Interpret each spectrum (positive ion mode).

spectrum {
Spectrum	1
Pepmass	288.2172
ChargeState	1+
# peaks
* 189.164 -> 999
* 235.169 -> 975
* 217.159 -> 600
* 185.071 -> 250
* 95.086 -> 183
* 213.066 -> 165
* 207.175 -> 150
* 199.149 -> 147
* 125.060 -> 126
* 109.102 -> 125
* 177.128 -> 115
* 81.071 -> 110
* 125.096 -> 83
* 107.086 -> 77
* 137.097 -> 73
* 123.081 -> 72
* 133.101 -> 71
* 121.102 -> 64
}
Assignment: Main product ions: 235.169 C15H23O2+, 217.159 C15H21O+, 207.175 C14H23O+, 199.149 C15H19+, 189.164 C14H21+, 95.086 C7H11+. The ion is C15H30NO4+. Estimated probability 1.00. tR 14.6 min.

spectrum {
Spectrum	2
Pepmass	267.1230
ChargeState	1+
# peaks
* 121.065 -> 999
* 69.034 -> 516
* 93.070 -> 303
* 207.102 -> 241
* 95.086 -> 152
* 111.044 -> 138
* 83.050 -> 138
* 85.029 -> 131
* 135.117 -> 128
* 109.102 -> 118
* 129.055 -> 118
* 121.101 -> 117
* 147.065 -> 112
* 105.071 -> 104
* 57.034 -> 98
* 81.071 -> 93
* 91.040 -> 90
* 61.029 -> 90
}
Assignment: Main product ions: 121.065 C8H9O+, 69.034 C4H5O+. The ion is C14H19O5+. Estimated probability 1.00. tR 14.6 min.
Candidates for C14H20O6 [M+H-H2O]+, with the chance of each: Cc1ccc(C2OC(CO)C(O)C(C(O)CO)O2)cc1: 6%; Cc1ccc(C2OCC(O)C(C(O)C(O)CO)O2)cc1: 6%; other: 88%

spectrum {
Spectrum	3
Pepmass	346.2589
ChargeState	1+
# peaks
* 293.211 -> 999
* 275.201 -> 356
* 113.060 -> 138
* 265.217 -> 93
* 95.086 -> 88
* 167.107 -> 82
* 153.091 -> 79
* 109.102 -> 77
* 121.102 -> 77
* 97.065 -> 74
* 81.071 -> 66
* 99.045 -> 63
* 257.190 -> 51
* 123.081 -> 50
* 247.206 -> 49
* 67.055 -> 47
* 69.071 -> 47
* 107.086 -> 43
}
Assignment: C18H36NO5+; most likely C18H32O5 as [M+NH4]+. No structure assigned. Estimated probability 0.92. tR 14.7 min.

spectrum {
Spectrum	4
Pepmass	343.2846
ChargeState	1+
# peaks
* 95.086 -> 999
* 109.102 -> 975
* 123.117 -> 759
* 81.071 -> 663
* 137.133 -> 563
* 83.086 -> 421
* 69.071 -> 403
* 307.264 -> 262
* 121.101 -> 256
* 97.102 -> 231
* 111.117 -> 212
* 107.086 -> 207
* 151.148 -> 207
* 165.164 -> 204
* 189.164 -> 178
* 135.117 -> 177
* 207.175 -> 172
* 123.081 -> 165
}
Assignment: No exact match. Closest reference: FA 20:2 ([M+H]+ 309.2788), shifted by +34.0055 (+H2O2). Formula C20H38O4, [M+H]+. The link is tentative. tR 14.7 min.

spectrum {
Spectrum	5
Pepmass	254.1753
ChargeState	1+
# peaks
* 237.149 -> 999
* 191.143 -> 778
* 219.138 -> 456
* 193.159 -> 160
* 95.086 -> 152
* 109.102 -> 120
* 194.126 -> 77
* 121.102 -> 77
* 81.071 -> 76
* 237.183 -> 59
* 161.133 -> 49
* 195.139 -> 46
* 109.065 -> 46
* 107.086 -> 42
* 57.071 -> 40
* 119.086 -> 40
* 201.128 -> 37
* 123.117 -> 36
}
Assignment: C14H24NO3+; most likely C14H20O3 as [M+NH4]+. No structure assigned. Estimated probability 0.99. tR 14.7 min.

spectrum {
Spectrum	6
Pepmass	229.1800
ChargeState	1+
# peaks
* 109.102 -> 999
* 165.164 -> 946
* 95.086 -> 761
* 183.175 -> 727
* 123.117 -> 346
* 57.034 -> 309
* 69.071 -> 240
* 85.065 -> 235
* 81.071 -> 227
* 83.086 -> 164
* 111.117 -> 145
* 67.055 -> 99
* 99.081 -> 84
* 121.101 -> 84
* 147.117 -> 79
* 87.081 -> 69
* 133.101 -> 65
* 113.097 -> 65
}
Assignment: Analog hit: Dodecanedioic acid | O=C(O)CCCCCCCCCCC(=O)O | [M+H-H2O]+ | delta +16.0313 | +CH4. Ion formula C13H25O3+. Treat the relationship as a lead only. tR 14.8 min.

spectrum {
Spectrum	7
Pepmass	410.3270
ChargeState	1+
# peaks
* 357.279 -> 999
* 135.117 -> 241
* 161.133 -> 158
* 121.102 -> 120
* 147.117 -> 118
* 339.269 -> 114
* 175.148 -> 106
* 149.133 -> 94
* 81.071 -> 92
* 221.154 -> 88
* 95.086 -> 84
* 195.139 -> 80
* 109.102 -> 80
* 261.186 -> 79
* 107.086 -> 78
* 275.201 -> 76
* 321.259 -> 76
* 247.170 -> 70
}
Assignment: C24H44NO4+; most likely C24H40O4 as [M+NH4]+. No structure assigned. Class: Steroids and steroid derivatives. Estimated probability 0.99. tR 14.8 min.
Candidates for C24H40O4 [M+NH4]+, with the chance of each: Hyodeoxycholic acid, CC(CCC(=O)O)C1CCC2C3CC(O)C4CC(O)CCC4(C)C3CCC12C: 20%; 11beta,12beta-Dihydroxy-5beta-cholan-24-oic Acid, CC(CCC(=O)O)C1CCC2C3CCC4CCCCC4(C)C3C(O)C(O)C12C: 10%; CC(CCC(=O)O)C1CCC2C3CCC4CC(O)CCC4(C)C3C(O)CC12C: 9%; 1beta,3alpha-Dihydroxy-5beta-cholan-24-oic Acid, CC(CCC(=O)O)C1CCC2C3CCC4CC(O)CC(O)C4(C)C3CCC12C: 8%; ChenoDeoxyCholic acid, CC(CCC(=O)O)C1CCC2C3C(O)CC4CC(O)CCC4(C)C3CCC12C: 5%; other: 48%

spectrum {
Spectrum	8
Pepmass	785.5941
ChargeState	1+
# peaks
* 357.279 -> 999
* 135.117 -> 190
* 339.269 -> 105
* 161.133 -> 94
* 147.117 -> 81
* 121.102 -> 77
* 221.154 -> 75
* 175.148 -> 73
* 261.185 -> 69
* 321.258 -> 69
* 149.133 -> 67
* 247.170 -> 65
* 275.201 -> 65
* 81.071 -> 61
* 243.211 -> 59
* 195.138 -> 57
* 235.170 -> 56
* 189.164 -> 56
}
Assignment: The ion is C48H81O8+. Class: Steroids and steroid derivatives. Estimated probability 1.00. tR 14.8 min.
Candidates for C24H40O4 [2M+H]+, with the chance of each: Deoxycholic acid, CC(CCC(=O)O)C1CCC2C3CCC4CC(O)CCC4(C)C3CC(O)C12C: 30%; ChenoDeoxyCholic acid, CC(CCC(=O)O)C1CCC2C3C(O)CC4CC(O)CCC4(C)C3CCC12C: 14%; Hyodeoxycholic acid, CC(CCC(=O)O)C1CCC2C3CC(O)C4CC(O)CCC4(C)C3CCC12C: 7%; 1beta,3alpha-Dihydroxy-5beta-cholan-24-oic Acid, CC(CCC(=O)O)C1CCC2C3CCC4CC(O)CC(O)C4(C)C3CCC12C: 4%; CC(CCC(=O)O)C1CCC2C3CCC4CC(O)CCC4(C)C3C(O)CC12C: 4%; other: 41%

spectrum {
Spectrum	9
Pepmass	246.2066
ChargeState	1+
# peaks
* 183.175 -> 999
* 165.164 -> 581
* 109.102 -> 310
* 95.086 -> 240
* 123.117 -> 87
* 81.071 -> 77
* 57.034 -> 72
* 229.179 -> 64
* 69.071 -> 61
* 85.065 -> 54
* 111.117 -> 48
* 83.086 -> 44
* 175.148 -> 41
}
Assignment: Main product ions: 183.175 C12H23O+, 165.164 C12H21+, 109.102 C8H13+, 95.086 C7H11+. The ion is C13H28NO3+. Estimated probability 1.00. tR 14.8 min.

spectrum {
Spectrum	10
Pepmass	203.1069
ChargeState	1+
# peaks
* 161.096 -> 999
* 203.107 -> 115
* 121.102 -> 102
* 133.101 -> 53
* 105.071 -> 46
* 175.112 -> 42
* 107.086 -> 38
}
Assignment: The ion is C13H15O2+. Estimated probability 1.00. tR 14.8 min.

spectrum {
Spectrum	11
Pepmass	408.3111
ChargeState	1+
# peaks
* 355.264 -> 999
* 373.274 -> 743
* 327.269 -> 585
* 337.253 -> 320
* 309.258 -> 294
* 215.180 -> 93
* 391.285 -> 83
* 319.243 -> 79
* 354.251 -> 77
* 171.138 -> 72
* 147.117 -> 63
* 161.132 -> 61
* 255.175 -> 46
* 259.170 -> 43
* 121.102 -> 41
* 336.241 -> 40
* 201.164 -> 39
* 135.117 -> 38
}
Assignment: The ion is C24H42NO4+. Estimated probability 1.00. tR 14.8 min.

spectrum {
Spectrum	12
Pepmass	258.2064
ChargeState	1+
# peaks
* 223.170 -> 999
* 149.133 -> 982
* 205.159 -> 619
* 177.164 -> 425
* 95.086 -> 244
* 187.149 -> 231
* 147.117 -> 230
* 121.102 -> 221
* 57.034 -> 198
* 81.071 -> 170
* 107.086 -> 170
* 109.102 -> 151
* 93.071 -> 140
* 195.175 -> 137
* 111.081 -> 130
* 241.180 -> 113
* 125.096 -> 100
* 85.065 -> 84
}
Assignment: C14H28NO3+; most likely C14H24O3 as [M+NH4]+. No structure assigned. Estimated probability 0.98. tR 14.9 min.

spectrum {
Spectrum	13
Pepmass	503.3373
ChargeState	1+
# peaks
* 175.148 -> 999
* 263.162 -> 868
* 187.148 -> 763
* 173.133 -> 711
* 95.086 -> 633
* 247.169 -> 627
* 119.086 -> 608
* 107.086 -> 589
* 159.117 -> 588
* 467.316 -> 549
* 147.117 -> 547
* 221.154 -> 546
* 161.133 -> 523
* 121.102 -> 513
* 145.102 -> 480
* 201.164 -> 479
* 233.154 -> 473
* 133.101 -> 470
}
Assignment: The ion is C30H47O6+. Estimated probability 1.00. tR 14.9 min.

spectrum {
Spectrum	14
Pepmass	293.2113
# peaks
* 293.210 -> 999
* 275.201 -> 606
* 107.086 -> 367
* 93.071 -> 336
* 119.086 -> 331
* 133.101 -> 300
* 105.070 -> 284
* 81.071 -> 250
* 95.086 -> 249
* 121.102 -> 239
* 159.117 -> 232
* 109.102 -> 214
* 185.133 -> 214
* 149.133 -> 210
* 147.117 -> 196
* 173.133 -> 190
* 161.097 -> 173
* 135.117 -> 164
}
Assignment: Unassigned. tR 14.9 min.

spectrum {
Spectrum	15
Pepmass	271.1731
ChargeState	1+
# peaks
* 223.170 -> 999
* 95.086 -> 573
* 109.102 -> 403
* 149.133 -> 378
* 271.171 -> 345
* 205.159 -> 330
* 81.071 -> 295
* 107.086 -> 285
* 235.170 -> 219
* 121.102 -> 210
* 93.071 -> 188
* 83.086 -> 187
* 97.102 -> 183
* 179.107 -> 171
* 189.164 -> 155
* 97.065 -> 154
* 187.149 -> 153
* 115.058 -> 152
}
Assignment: Fragments: 223.170 C14H23O2+, 109.102 C8H13+, 95.086 C7H11+. Best ion formula, uncertain: C15H27O2S+. Estimated probability 0.59. tR 15.0 min.

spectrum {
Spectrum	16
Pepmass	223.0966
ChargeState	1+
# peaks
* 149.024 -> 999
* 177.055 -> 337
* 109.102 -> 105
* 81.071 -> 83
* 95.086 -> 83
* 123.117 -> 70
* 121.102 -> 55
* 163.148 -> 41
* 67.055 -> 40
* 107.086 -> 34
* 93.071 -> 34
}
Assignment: Assigned ions: 177.055 C10H9O3+, 149.024 C8H5O3+. Diethyl phthalate, CCOC(=O)c1ccccc1C(=O)OCC or a close isomer (C12H14O4, [M+H]+). Class: Benzene and substituted derivatives. Estimated probability 0.91. tR 15.0 min.
Candidates for C12H14O4 [M+H]+, with the chance of each: Diethyl phthalate, CCOC(=O)c1ccccc1C(=O)OCC: 41%; other: 59%

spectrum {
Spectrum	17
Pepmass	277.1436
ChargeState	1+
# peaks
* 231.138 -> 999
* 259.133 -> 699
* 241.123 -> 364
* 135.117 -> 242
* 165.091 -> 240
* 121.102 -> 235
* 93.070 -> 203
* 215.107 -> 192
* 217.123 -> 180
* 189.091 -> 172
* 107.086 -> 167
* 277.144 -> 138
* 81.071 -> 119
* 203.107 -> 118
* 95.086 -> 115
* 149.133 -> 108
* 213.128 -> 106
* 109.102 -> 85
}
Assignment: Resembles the [M+H]+ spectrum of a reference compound (CC(C(=O)O)=C1CCC2(C)CCC(=O)C(C)C2C1=O, m/z 265.1434); the precursor differs by +C. So [M+H]+ of C16H20O4. The formula is firmer than the structure. tR 15.0 min.

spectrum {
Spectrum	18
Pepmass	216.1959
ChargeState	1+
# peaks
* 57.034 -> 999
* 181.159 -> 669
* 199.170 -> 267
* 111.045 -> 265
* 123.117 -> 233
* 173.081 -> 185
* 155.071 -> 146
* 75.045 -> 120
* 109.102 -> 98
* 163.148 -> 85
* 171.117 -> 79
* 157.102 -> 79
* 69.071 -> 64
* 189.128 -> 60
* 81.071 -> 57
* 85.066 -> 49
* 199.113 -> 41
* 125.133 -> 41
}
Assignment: C12H26NO2+; most likely C12H22O2 as [M+NH4]+. No structure assigned. Estimated probability 0.99. tR 15.0 min.

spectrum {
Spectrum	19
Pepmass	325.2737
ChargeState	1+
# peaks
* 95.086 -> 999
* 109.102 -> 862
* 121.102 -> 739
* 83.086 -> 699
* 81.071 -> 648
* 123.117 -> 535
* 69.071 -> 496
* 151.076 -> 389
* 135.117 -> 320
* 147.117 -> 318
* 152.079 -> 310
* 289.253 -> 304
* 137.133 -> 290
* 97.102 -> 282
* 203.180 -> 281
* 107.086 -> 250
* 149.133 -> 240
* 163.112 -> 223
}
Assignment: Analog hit: FA 18:2 | [M+H]+ | delta +44.0262 | +C2H4O. Ion C20H37O3+, neutral C20H36O3. The scaffold is a hypothesis. tR 15.1 min.

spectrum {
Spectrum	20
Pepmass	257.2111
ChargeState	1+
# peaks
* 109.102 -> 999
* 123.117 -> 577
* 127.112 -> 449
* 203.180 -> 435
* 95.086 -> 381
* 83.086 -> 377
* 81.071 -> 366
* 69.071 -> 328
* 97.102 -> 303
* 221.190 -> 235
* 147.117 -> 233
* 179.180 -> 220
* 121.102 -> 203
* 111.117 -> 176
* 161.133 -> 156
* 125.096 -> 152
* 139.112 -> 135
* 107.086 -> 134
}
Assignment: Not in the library, but it fragments like 16-hydroxypalmitic acid (O=C(O)CCCCCCCCCCCCCCCO) offset by -16.0313 = -CH4. Ion C15H29O3+, neutral C15H28O3. Treat the relationship as a lead only. tR 15.1 min.

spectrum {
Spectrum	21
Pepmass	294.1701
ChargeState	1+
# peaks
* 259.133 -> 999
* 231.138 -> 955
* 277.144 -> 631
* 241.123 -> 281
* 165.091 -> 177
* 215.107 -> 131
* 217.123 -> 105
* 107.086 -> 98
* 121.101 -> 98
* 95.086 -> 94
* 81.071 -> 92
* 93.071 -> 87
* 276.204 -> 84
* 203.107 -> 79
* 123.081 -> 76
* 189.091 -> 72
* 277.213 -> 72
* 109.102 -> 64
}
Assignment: C16H24NO4+; most likely C16H20O4 as [M+NH4]+. No structure assigned. Estimated probability 0.98. tR 15.1 min.
Candidates for C16H20O4 [M+NH4]+, with the chance of each: CC1=C(C)C(=O)C(CCC2(C)CCC(=O)O2)=C(C)C1=O: 26%; other: 74%

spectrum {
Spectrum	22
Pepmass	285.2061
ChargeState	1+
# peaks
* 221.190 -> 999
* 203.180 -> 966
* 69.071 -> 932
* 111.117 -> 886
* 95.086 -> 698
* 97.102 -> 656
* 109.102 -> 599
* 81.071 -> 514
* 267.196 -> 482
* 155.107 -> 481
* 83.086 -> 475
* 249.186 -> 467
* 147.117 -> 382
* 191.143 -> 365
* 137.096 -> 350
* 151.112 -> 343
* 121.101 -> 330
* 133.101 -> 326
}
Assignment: Main product ions: 221.190 C15H25O+, 203.180 C15H23+, 111.117 C8H15+, 97.102 C7H13+, 95.086 C7H11+, 69.071 C5H9+. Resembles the [M+H]+ spectrum of Dodecanedioic acid (O=C(O)CCCCCCCCCCC(=O)O, m/z 231.1591); the precursor differs by +C4H6. That gives C16H28O4 ([M+H]+). The formula is firmer than the structure. tR 15.1 min.

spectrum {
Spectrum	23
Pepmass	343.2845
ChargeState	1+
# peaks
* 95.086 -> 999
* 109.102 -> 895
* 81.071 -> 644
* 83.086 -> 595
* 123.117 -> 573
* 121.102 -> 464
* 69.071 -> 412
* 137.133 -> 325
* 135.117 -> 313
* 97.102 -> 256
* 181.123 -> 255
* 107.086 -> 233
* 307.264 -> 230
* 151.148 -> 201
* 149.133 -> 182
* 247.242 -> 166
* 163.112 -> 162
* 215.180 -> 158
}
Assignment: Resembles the [M+H]+ spectrum of 11-deoxy Prostaglandin F1-beta (CCCCCC(O)C=CC1CCC(O)C1CCCCCCC(=O)O, m/z 341.2686); the precursor differs by +H2. Formula C20H38O4, [M+H]+. The formula is firmer than the structure. tR 15.1 min.

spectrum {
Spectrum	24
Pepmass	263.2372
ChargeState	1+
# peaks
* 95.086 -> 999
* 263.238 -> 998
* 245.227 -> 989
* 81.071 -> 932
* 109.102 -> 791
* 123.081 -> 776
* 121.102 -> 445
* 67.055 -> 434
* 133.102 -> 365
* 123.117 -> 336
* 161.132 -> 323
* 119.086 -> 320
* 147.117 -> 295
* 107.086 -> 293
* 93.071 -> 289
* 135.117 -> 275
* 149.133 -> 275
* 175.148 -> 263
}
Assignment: The ion is C18H31O+. Estimated probability 1.00. tR 15.1 min.

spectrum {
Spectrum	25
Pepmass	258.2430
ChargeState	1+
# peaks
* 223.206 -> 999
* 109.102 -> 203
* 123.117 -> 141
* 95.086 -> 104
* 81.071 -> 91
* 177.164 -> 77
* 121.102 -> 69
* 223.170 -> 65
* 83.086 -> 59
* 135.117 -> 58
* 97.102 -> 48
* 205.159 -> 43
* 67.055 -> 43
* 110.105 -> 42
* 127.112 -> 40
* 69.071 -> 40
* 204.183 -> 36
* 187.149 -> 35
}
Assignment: C15H32NO2+; most likely C15H28O2 as [M+NH4]+. No structure assigned. Estimated probability 0.97. tR 15.1 min.

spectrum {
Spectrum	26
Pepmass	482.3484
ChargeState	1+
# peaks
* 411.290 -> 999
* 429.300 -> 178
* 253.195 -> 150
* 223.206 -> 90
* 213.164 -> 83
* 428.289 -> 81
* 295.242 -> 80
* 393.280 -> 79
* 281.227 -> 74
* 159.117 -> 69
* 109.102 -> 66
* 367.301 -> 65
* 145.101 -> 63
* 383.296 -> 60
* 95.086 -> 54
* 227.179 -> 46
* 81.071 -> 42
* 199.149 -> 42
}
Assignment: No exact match. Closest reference: trihydroxycholestanoic acid, CC(CCCC(C)C1CCC2C3C(O)CC4CC(O)CCC4(C)C3CC(O)C12C)C(=O)O ([M+NH4]+ 468.3684), shifted by +13.9793 (+O -H2). Ion C27H48NO6+, neutral C27H44O6. Most simply CH2 oxidized to a carbonyl, position undetermined. The link is tentative. tR 15.1 min.

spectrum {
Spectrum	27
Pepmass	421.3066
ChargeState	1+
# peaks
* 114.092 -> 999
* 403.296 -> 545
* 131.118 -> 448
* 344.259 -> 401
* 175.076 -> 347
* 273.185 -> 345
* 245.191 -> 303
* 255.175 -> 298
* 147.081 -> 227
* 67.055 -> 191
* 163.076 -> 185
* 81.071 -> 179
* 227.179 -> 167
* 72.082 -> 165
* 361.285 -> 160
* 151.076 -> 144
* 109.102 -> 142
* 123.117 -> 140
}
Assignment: Fragments: 403.296 C24H39N2O3+, 344.259 C22H34NO2+, 273.185 C18H25O2+, 175.076 C11H11O2+, 131.118 C6H15N2O+, 114.092 C6H12NO+. C24H41N2O4+; most likely C24H40N2O4 as [M+H]+. No structure assigned. Estimated probability 0.82. tR 15.1 min.

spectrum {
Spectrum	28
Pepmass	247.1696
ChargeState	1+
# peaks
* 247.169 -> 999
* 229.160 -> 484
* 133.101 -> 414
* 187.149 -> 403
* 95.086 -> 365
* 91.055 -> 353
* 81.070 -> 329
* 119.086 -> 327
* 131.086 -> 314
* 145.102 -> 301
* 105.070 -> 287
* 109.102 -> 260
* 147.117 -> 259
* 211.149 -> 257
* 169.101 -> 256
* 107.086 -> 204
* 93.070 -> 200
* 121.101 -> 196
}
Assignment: Main product ions: 229.160 C16H21O+, 187.149 C14H19+, 133.101 C10H13+, 95.086 C7H11+. The ion is C16H23O2+. Possibly formed in the source. Estimated probability 1.00. tR 15.2 min.

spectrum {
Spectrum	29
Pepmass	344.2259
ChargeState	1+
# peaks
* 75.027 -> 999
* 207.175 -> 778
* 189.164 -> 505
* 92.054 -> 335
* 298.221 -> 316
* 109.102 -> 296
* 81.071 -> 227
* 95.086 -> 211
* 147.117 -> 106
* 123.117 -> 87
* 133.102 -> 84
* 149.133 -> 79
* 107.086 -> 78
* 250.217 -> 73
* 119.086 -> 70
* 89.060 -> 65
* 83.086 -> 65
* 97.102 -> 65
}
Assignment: C18H34NO3S+; most likely C18H33NO3S as [M+H]+. No structure assigned. Estimated probability 0.93. tR 15.2 min.

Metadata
Sample origin: Mus musculus
Acquired on: Q-Exactive
Study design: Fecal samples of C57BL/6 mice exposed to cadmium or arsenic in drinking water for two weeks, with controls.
Method: nanoLC Q-Exactive positive DDA
Material: feces
Medium: drinking water
Time: 2 weeks exposure
Strain: C57BL/6
Data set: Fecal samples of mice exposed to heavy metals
